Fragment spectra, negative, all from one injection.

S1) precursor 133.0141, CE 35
59.013 ... 51 [C2H3O2- (C2H2O3 lost)]
71.014 ... 100 [C3H3O2- (CH2O3 lost)]
72.993 ... 36 [C2HO3- (C2H4O2 lost)]
114.999 ... 20
115.003 ... 85 [C4H3O4- (H2O lost)]
133.013 ... 23 [precursor]
Result: Composition C4H5O5-; not identified further. Elutes at 465 s.

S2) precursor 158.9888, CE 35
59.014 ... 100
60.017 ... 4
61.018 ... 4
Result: No annotation. Elutes at 818 s.

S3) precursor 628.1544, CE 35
69.064 ... 5
78.959 ... 95 [O3P-]
91.112 ... 8
96.969 ... 37 [H2O4P-]
104.085 ... 6
134.047 ... 9 [C5H4N5-]
158.925 ... 18
201.764 ... 6
346.055 ... 100
357.315 ... 6
628.153 ... 44 [precursor]
Result: Likely formula C19H33N7O13P2 ([M-H]-, ion C19H32N7O13P2-). Elutes at 405 s.

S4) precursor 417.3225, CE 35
59.014 ... 100 [C2H3O2-]
89.022 ... 10
113.910 ... 10
146.169 ... 12
190.196 ... 11
Result: Composition C23H45O6-; not identified further. Elutes at 623 s.

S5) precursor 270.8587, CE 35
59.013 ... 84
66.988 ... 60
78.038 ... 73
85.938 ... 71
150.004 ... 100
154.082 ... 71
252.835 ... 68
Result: No confident match or formula. Elutes at 1070 s.

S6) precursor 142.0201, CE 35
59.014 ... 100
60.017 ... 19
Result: No confident match or formula. Elutes at 502 s.

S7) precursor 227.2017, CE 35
59.013 ... 100 [C2H3O2-]
62.995 ... 5
69.971 ... 5
148.973 ... 11
166.983 ... 17
187.938 ... 5
199.059 ... 6
227.201 ... 49 [precursor]
Result: Likely formula C14H28O2 ([M-H]-, ion C14H27O2-). Elutes at 634 s.
Chance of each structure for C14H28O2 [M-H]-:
- Dodecyl acetate, CCCCCCCCCCCCOC(C)=O 0.11
- Myristic acid, CCCCCCCCCCCCCC(=O)O 0.10
- other 0.79

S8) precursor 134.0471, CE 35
50.912 ... 16
59.998 ... 16
107.036 ... 56 [C4H3N4- (HCN lost)]
134.047 ... 100 [precursor]
Result: Composition C5H4N5-; not identified further. Elutes at 466 s.

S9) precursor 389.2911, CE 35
59.014 ... 100 [C2H3O2-]
Result: Composition C21H41O6-; not identified further. Elutes at 468 s.

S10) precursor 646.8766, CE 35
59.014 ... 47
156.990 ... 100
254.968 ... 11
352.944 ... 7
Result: No annotation. Elutes at 426 s.

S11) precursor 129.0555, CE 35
51.027 ... 77
57.034 ... 100 [C3H5O- (C3H4O2 lost)]
83.050 ... 84 [C5H7O- (CH2O2 lost)]
117.895 ... 69
Result: Composition C6H9O3-; not identified further. Elutes at 661 s.

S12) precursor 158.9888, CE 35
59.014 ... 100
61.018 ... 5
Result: Unassigned. Elutes at 1058 s.

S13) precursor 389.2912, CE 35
59.014 ... 100 [C2H3O2-]
65.992 ... 4
Result: Composition C21H41O6-; not identified further. Elutes at 551 s.

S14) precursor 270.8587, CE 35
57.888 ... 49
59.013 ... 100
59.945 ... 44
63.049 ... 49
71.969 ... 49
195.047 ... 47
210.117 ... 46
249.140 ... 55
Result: No annotation. Elutes at 653 s.

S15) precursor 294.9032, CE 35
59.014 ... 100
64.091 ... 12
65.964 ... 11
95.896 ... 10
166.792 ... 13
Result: Unassigned. Elutes at 995 s.

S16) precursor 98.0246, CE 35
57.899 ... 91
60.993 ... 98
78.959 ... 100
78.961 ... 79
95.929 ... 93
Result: No annotation. Elutes at 777 s.

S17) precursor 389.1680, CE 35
59.014 ... 71 [C2H3O2-]
78.958 ... 7
88.040 ... 9 [C3H6NO2-]
127.087 ... 5 [C6H11N2O-]
128.035 ... 21 [C5H6NO3-]
128.071 ... 25 [C6H10NO2-]
145.098 ... 8 [C6H13N2O2-]
155.082 ... 6 [C7H11N2O2-]
171.077 ... 15 [C7H11N2O3-]
189.088 ... 100 [C7H13N2O4-]
199.072 ... 12 [C8H11N2O4-]
282.110 ... 7
371.156 ... 25 [C15H23N4O7- (H2O lost)]
389.167 ... 47 [precursor]
Result: Likely formula C15H26N4O8 ([M-H]-, ion C15H25N4O8-). Elutes at 388 s.
Chance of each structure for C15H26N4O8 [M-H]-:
- alanyl-gamma-glutamyl-meso-diaminopimelic acid, CC(N)C(=O)NC(CCC(=O)NC(CCCC(N)C(=O)O)C(=O)O)C(=O)O 0.45
- CC(N)C(=O)NC(CCC(=O)O)C(=O)NC(CCCC(N)C(=O)O)C(=O)O 0.17
- other 0.38

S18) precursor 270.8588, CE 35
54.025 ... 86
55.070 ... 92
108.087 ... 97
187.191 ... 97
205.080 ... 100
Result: No confident match or formula. Elutes at 710 s.

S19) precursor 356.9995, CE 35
78.959 ... 30 [O3P-]
96.969 ... 100 [H2O4P-]
138.980 ... 7 [C2H4O5P-]
168.990 ... 4 [C3H6O6P-]
199.001 ... 6 [C4H8O7P-]
259.022 ... 44 [C6H12O9P- (H3PO4 lost)]
Result: Composition C6H15O13P2-; not identified further. Elutes at 383 s.

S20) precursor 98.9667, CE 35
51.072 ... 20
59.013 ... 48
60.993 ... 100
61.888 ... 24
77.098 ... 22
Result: Unassigned. Elutes at 677 s.

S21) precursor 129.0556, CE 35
57.034 ... 100 [C3H5O- (C3H4O2 lost)]
59.013 ... 72 [C2H3O2- (C4H6O lost)]
64.905 ... 72
77.990 ... 75
Result: Composition C6H9O3-; not identified further. Elutes at 614 s.

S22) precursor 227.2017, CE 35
51.969 ... 4
59.014 ... 100 [C2H3O2-]
67.976 ... 4
78.019 ... 5
124.115 ... 5
148.972 ... 7
162.865 ... 6
166.983 ... 18
227.201 ... 36 [precursor]
Result: Likely formula C14H28O2 ([M-H]-, ion C14H27O2-). Class: Fatty Acyls. Elutes at 773 s.
Chance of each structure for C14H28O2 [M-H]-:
- Dodecyl acetate, CCCCCCCCCCCCOC(C)=O 0.11
- Myristic acid, CCCCCCCCCCCCCC(=O)O 0.10
- other 0.79

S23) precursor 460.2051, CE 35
78.958 ... 5
87.056 ... 4 [C3H7N2O-]
88.040 ... 18 [C3H6NO2-]
127.051 ... 5 [C5H7N2O2-]
128.035 ... 7 [C5H6NO3-]
154.098 ... 8 [C7H12N3O-]
171.077 ... 7 [C7H11N2O3-]
199.072 ... 6 [C8H11N2O4-]
200.104 ... 31 [C8H14N3O3-]
260.125 ... 9 [C10H18N3O5-]
353.146 ... 5 [C15H21N4O6-]
371.158 ... 9
442.194 ... 24 [C18H28N5O8- (H2O lost)]
460.204 ... 100 [precursor]
Result: Likely formula C18H31N5O9 ([M-H]-, ion C18H30N5O9-). Class: Carboxylic acids and derivatives. Elutes at 387 s.
Chance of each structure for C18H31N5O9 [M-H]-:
- Ala-gamma-Glu-meso-Dap-Ala, CC(N)C(=O)NC(CCC(=O)NC(CCCC(N)C(=O)O)C(=O)NC(C)C(=O)O)C(=O)O 0.34
- other 0.66

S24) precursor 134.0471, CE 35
53.054 ... 37
65.014 ... 47 [C3HN2- (C2H3N3 lost)]
73.002 ... 33
107.036 ... 54 [C4H3N4- (HCN lost)]
134.047 ... 100 [precursor]
Result: Composition C5H4N5-; not identified further. Elutes at 509 s.

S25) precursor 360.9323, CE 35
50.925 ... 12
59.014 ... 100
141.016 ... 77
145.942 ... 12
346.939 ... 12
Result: Unassigned. Elutes at 484 s.

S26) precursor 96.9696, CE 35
60.993 ... 34
78.959 ... 100 [O3P- (H2O lost)]
96.969 ... 5 [precursor]
Result: Composition H2O4P-; not identified further. May be an in-source fragment. Elutes at 487 s.

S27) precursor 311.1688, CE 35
183.012 ... 48 [C8H7O3S-]
184.020 ... 7 [C8H8O3S-•]
311.168 ... 100 [precursor]
Result: Likely formula C17H28O3S ([M-H]-, ion C17H27O3S-). Class: Benzene and substituted derivatives. Elutes at 1165 s.
Chance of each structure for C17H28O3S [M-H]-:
- 4-undecan-3-ylbenzenesulfonic acid, CCCCCCCCC(CC)c1ccc(S(=O)(=O)O)cc1 0.13
- 4-undecan-6-ylbenzenesulfonic acid, CCCCCC(CCCCC)c1ccc(S(=O)(=O)O)cc1 0.11
- C11-LAS, CCCCCCC(CCCC)c1ccc(S(=O)(=O)O)cc1 0.07
- 4-undecan-2-ylbenzenesulfonic acid, CCCCCCCCCC(C)c1ccc(S(=O)(=O)O)cc1 0.07
- other 0.62

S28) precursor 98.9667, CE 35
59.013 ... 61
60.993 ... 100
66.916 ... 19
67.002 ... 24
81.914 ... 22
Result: No confident match or formula. Elutes at 549 s.

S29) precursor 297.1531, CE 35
59.013 ... 4 [C2H3O2-]
183.012 ... 47 [C8H7O3S-]
184.020 ... 13 [C8H8O3S-•]
297.153 ... 100 [precursor]
Result: Likely formula C16H26O3S ([M-H]-, ion C16H25O3S-). Class: Benzene and substituted derivatives. Elutes at 1163 s.
Chance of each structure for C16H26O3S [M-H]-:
- 4-decan-3-ylbenzenesulfonic acid, CCCCCCCC(CC)c1ccc(S(=O)(=O)O)cc1 0.09
- 4-decan-2-ylbenzenesulfonic acid, CCCCCCCCC(C)c1ccc(S(=O)(=O)O)cc1 0.07
- 4-decylbenzenesulfonic acid, CCCCCCCCCCc1ccc(S(=O)(=O)O)cc1 0.05
- 4-decan-5-ylbenzenesulfonic acid, CCCCCC(CCCC)c1ccc(S(=O)(=O)O)cc1 0.04
- C10-LAS, CCCCCCC(CCC)c1ccc(S(=O)(=O)O)cc1 0.04
- other 0.71

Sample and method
Organism: Vibrio cholerae
Mass spectrometer: Thermo Fusion Orbitrap
Study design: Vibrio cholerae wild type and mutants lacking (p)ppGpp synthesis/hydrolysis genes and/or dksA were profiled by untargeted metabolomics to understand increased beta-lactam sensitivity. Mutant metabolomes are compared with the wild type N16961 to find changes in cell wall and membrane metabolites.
Material: bacterial cells
Strain: N16961 background
Method: hilic neg
Sample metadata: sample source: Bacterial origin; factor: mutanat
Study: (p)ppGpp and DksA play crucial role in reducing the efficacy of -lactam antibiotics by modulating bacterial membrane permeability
